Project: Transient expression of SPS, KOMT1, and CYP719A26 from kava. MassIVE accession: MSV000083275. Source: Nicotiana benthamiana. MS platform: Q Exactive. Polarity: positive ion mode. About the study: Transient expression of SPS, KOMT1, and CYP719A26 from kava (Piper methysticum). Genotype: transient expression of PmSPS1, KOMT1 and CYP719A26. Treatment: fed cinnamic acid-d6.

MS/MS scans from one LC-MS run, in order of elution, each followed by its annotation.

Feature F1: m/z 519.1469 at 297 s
158.803:3 191.032:3 194.090:2 324.081:9 325.069:4 341.062:2 351.984:2 356.086:100[C17H17NaO7+•] 357.094:80[C17H18NaO7+ loss of C6H10O5] 379.044:2 423.146:4 519.146:51[C23H28NaO12+ (precursor)]
What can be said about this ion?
Ion C23H28NaO12+, likely [M+Na]+ of C23H28O12; structure open. Estimated probability 0.97.

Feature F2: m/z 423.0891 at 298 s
86.096:7 135.044:100[C8H7O2+] 227.052:2 271.043:4 287.038:2 337.089:15[C14H18NaO8+ loss of C3H2O3] 379.100:44[C16H20NaO9+ loss of CO2] 423.090:48[C17H20NaO11+ (precursor)]
Which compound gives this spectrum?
Ion C17H20NaO11+, likely [M+Na]+ of C17H20O11; structure open. Estimated probability 0.92.
Chance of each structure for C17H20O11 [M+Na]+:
  O=C(O)CC(=O)OCC1OC(OCc2ccc3c(c2)OCO3)C(O)C(O)C1O (in silico) (18%)
  something else (82%)

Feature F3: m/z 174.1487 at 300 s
69.070:23[C5H9+ loss of C4H11NO2] 111.117:10[C8H15+ loss of CH5NO2] 128.143:100[C8H18N+ loss of CH2O2] 174.149:4[C9H20NO2+ (precursor)]
Best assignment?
Ion C9H20NO2+, likely [M+H]+ of C9H19NO2; structure open. Estimated probability 0.99.
Chance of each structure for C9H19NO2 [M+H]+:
  2-Amino-7-methyloctanoic acid, CC(C)CCCCC(N)C(=O)O (7%)
  2-Aminononanoic acid, CCCCCCCC(N)C(=O)O (6%)
  something else (87%)

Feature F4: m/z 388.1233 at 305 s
55.018:4[C3H3O+] 57.034:3 61.029:3 69.033:20[C4H5O+] 71.049:4[C4H7O+] 73.028:10[C3H5O2+] 81.033:14[C5H5O+] 85.028:100[C4H5O2+] 87.008:24[C3H3O3+] 97.028:70[C5H5O2+] 99.044:22[C5H7O2+] 105.018:57[C3H5O4+] 108.044:15 109.028:42[C6H5O2+] 126.055:8 127.039:99[C6H7O3+] 129.018:4[C5H5O4+] 145.049:42[C6H9O4+] 147.029:6[C5H7O5+] 159.029:36[C6H7O5+] 231.049:7[C9H11O7+ loss of C7H11NO3]
Identity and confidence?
Ion C16H22NO10+, likely [M+NH4]+ of C16H18O10; structure open. Estimated probability 0.88.
Chance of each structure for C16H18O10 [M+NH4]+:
  O=C(O)CC(=O)OCC1OC(OC(=O)c2ccccc2)C(O)C(O)C1O (in silico) (15%)
  O=Cc1ccccc1OC1OC(COC(=O)CC(=O)O)C(O)C(O)C1O (in silico) (3%)
  something else (82%)

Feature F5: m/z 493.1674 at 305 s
187.072:2 227.053:2 243.100:3 244.107:100[C13H17NaO3+•] 245.114:46[C13H18NaO3+] 271.042:4 407.167:13[C19H28NaO8+ loss of C3H2O3] 431.168:2 449.177:54[C21H30NaO9+ loss of CO2] 493.168:24[C22H30NaO11+ (precursor)]
Which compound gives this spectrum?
Ion C22H30NaO11+, likely [M+Na]+ of C22H30O11; structure open. Estimated probability 0.94.

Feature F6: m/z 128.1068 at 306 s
55.054:25[C4H7+ loss of C3H7NO] 82.065:16[C5H8N+ loss of C2H6O] 83.085:100[C6H11+ loss of CH3NO] 84.015:8 93.020:2 100.075:9[C5H10NO+ loss of C2H4] 110.060:5 128.107:58[C7H14NO+ (precursor)]
Annotation?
The ion is C7H14NO+. Estimated probability 1.00.
Chance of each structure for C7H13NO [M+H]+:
  N-Cyclohexylformamide, O=CNC1CCCCC1 (38%)
  Cyclohexanecarboxamide, NC(=O)C1CCCCC1 (6%)
  something else (56%)

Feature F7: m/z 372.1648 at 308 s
85.028:2 129.070:100[C10H9+] 133.064:19[C9H9O+] 157.065:7[C11H9O+] 158.803:2 163.039:43[C9H7O3+] 175.039:6[C10H7O3+ loss of C7H19NO5] 175.075:16[C11H11O2+ loss of C6H15NO6] 176.042:3
What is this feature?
Ion C17H26NO8+, likely [M+NH4]+ of C17H22O8; structure open. Estimated probability 0.97.
Chance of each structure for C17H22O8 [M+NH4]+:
  O=C(O)CC(C=Cc1ccccc1)OC1OC(CO)C(O)C(O)C1O (in silico) (13%)
  something else (87%)

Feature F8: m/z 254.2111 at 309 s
58.065:1 86.096:24[C5H12N+ loss of C10H16O2] 100.112:6[C6H14N+ loss of C9H14O2] 124.076:3[C7H10NO+ loss of C8H18O] 142.159:24[C9H20N+ loss of C6H8O2] 180.138:3[C11H18NO+ loss of C4H10O] 198.149:5[C11H20NO2+ loss of C4H8] 254.211:100[C15H28NO2+ (precursor)]
What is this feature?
The ion is C15H28NO2+. Estimated probability 0.99.

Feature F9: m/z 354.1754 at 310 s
61.029:3 69.033:17[C4H5O+] 71.049:3 73.028:6[C3H5O2+] 81.033:10[C5H5O+] 85.028:100[C4H5O2+] 87.008:25[C3H3O3+] 97.028:29[C5H5O2+] 99.044:16[C5H7O2+] 105.018:76[C3H5O4+] 109.028:27[C6H5O2+] 127.039:85[C6H7O3+] 129.018:3 145.049:32[C6H9O4+] 147.029:3 159.029:19[C6H7O5+ loss of C8H21NO4] 189.039:4[C7H9O6+ loss of C7H19NO3] 231.050:11
What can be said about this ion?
Ion C14H28NO9+, likely [M+NH4]+ of C14H24O9; structure open. Estimated probability 1.00.
Chance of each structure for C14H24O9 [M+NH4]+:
  CC(C)CCOC1OC(COC(=O)CC(=O)O)C(O)C(O)C1O (in silico) (7%)
  CCCCCOC1OC(COC(=O)CC(=O)O)C(O)C(O)C1O (in silico) (5%)
  something else (88%)

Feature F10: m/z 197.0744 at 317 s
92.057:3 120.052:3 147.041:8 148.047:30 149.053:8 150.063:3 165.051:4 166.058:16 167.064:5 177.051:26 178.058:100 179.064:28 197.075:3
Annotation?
No confident match or formula.

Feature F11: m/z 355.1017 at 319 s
89.039:3 117.033:2 135.044:3 145.028:10[C9H5O2+] 163.039:100[C9H7O3+ loss of C7H12O6] 175.039:64[C10H7O3+ loss of C6H12O6] 193.049:13[C10H9O4+ loss of C6H10O5]
Which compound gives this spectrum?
The ion is C16H19O9+. Likely class: Cinnamic acids and derivatives. Estimated probability 1.00.

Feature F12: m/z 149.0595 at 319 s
103.054:27[C8H7+ loss of CH2O2] 117.057:3 130.065:12 131.049:100[C9H7O+ loss of H2O] 132.081:26 149.060:2[C9H9O2+ (precursor)]
What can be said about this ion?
The ion is C9H9O2+. Possibly formed in the source. Estimated probability 1.00.

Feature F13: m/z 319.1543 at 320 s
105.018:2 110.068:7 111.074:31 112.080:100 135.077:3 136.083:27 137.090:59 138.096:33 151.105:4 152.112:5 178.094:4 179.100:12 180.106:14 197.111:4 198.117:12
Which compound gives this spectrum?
No annotation.

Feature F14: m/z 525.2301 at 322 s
227.052:5[C8H12NaO6+] 259.165:3 271.043:3 277.177:3[C15H26NaO3+] 421.219:10[C21H34NaO7+ loss of C3H4O4] 439.229:20[C21H36NaO8+ loss of C3H2O3] 445.220:2 463.230:57[C23H36NaO8+ loss of CH2O3] 481.240:81[C23H38NaO9+ loss of CO2] 507.219:78[C24H36NaO10+ loss of H2O] 525.230:100[C24H38NaO11+ (precursor)]
Identity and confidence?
Ion C24H38NaO11+, likely [M+Na]+ of C24H38O11; structure open. Estimated probability 0.95.

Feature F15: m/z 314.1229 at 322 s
88.076:3 107.049:97[C7H7O+] 121.065:5[C8H9O+ loss of C6H11NO6] 133.065:100[C9H9O+ loss of C5H11NO6] 147.080:9[C10H11O+ loss of C4H9NO6] 175.075:21[C11H11O2+ loss of C3H9NO5] 177.054:13[C10H9O3+ loss of C4H11NO4] 193.086:11[C11H13O3+ loss of C3H7NO4] 227.106:5
Best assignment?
The ion is C14H20NO7+. Estimated probability 0.94.

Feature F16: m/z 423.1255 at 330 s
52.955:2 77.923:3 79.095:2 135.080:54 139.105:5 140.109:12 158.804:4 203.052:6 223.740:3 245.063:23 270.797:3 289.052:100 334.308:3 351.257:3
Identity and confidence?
Not annotated.

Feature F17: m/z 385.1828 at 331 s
85.028:4[C4H5O2+] 86.031:2 127.039:3 136.076:3 137.087:4 158.804:3 185.042:16[C6H10NaO5+] 223.130:100[C11H20NaO3+ loss of C6H10O5] 385.183:15[C17H30NaO8+ (precursor)]
Which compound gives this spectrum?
Ion C17H30NaO8+, likely [M+Na]+ of C17H30O8; structure open. Estimated probability 0.94.

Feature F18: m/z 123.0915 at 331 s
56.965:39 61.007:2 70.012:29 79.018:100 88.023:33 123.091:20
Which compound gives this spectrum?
Unassigned.
